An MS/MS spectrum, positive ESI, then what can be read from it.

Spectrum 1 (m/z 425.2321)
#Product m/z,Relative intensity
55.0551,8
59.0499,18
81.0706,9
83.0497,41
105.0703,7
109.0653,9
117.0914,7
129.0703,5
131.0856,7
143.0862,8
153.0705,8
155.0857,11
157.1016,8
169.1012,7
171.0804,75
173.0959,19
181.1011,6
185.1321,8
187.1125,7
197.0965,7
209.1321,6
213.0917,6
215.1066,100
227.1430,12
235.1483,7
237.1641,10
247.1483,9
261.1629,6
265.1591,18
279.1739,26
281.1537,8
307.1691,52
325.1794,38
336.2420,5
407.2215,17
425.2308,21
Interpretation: Tentative composition C26H33O5+. Retention 6.4 min.
Peaks:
  425.2308 C26H33O5+ precursor
  407.2215 C26H31O4+ (H2O lost)
  325.1794 C21H25O3+
  307.1691 C21H23O2+
  281.1537 C19H21O2+
  279.1739 C20H23O+
  265.1591 C19H21O+
  261.1629 C20H21+
  247.1483 C19H19+
  237.1641 C18H21+
  235.1483 C18H19+
  227.1430 C16H19O+
  215.1066 C14H15O2+
  213.0917 C14H13O2+
  209.1321 C16H17+
  197.0965 C14H13O+
  187.1125 C13H15O+
  185.1321 C14H17+
  181.1011 C14H13+
  173.0959 C12H13O+
  171.0804 C12H11O+
  169.1012 C13H13+
  157.1016 C12H13+
  155.0857 C12H11+
  153.0705 C12H9+
  143.0862 C11H11+
  131.0856 C10H11+
  129.0703 C10H9+
  117.0914 C6H13O2+
  109.0653 C7H9O+
  105.0703 C8H9+
  83.0497 C5H7O+
  81.0706 C6H9+
  59.0499 C3H7O+
  55.0551 C4H7+

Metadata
Organism: Stapelia gigantea
Instrument: Orbitrap Fusion
Study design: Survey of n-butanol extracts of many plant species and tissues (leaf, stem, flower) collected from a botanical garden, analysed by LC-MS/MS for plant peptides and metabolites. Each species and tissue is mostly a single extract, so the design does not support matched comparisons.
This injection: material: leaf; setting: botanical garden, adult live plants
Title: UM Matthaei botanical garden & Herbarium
Keywords: Plant peptides
